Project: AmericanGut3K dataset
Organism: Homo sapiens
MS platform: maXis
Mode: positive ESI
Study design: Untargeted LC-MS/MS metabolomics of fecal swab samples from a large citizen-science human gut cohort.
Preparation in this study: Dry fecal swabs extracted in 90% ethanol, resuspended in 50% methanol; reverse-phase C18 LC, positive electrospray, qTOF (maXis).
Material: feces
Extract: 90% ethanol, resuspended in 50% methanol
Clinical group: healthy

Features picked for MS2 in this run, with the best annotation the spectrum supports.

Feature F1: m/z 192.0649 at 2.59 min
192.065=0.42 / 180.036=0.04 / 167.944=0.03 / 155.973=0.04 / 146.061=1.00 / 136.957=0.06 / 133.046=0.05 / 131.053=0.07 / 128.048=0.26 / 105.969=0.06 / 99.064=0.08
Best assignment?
Likely formula C10H9NO3 ([M+H]+, ion C10H10NO3+). Confidence 0.97.
Peak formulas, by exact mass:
  192.065 = precursor
  146.061 = C9H8NO+ (loss of CH2O2)
Candidates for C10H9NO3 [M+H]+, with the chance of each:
  (2-oxo-2,3-dihydro-1H-indol-3-yl)acetic acid, O=C(O)CC1C(O)=Nc2ccccc21, p=0.35
  2-(3-hydroxy-2H-isoindol-1-yl)acetic acid, O=C(O)Cc1[nH]c(O)c2ccccc12, p=0.05
  none of these, p=0.60

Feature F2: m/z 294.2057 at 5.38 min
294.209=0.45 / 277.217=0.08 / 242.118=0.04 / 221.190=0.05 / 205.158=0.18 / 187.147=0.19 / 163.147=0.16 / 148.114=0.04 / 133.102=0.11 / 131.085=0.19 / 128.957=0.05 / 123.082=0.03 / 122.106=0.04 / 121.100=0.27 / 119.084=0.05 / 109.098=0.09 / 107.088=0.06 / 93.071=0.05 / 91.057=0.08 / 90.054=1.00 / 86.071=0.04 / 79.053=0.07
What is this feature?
[M+H]+ of C17H27NO3. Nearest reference: FA 14:3 amide of alanine; the fit is partial.
Peak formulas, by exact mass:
  294.209 = precursor
  205.158 = C14H21O+ (loss of C3H7NO2)
  187.147 = C14H19+ (loss of C3H9NO3)
  163.147 = C12H19+ (loss of C5H9NO3)
  133.102 = C10H13+ (loss of C7H15NO3)
  131.085 = C10H11+ (loss of C7H17NO3)
  121.100 = C9H13+ (loss of C8H15NO3)
  90.054 = C3H8NO2+
  79.053 = C6H7+

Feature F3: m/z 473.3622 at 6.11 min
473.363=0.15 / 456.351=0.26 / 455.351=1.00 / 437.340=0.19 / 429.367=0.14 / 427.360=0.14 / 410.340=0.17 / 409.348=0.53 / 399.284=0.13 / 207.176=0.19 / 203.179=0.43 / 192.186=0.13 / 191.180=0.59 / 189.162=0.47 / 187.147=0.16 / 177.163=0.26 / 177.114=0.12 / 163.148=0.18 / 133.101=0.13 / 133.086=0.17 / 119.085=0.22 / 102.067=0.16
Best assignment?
Ion formula C30H49O4+; adduct and structure open. Likely class: Prenol lipids. Confidence 1.00.
Peak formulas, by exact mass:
  473.363 = precursor
  455.351 = C30H47O3+ (loss of H2O)
  437.340 = C30H45O2+ (loss of 2 H2O)
  409.348 = C29H45O+ (loss of CH2O2 + H2O)
  203.179 = C15H23+
  191.180 = C14H23+
  189.162 = C14H21+
  187.147 = C14H19+
  177.163 = C13H21+
  163.148 = C12H19+
  133.101 = C10H13+
  119.085 = C9H11+

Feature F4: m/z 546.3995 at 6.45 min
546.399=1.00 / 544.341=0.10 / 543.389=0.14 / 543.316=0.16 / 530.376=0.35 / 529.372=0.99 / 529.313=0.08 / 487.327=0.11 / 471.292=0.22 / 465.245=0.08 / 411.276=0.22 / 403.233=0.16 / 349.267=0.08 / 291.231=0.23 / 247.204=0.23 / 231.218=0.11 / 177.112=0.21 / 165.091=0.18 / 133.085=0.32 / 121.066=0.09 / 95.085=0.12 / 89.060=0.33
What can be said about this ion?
Likely formula C29H52O8 ([M+NH4]+, ion C29H56NO8+). Confidence 0.93.
Peak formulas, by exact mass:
  546.399 = precursor
  529.372 = C29H53O8+ (loss of NH3)
  487.327 = C26H47O8+ (loss of C3H9N)
  403.233 = C20H35O8+ (loss of C9H21N)
  291.231 = C19H31O2+
  247.204 = C17H27O+
  165.091 = C10H13O2+
  95.085 = C7H11+
Candidates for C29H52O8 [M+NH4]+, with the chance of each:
  CCCCCCCCCc1ccc(OCCOCCOCCOCCOCCOCCOCCO)cc1, p=0.44
  CCCCCCC(C)(C)c1ccc(OCCOCCOCCOCCOCCOCCOCCO)cc1, p=0.17
  CCCCCCCCCc1ccccc1OCCOCCOCCOCCOCCOCCOCCO, p=0.03
  none of these, p=0.36

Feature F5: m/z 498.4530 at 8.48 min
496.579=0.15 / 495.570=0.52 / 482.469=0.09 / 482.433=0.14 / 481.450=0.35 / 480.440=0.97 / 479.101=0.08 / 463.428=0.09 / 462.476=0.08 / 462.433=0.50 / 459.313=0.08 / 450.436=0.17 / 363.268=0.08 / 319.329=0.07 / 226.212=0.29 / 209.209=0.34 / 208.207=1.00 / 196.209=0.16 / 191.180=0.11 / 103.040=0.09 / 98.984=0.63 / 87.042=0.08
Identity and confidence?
Ion formula C30H60NO4+; adduct and structure open. Likely class: Organooxygen compounds. Confidence 1.00.
Peak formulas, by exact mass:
  480.440 = C30H58NO3+ (loss of H2O)
  462.433 = C30H56NO2+ (loss of 2 H2O)
  208.207 = C14H26N+
  191.180 = C14H23+
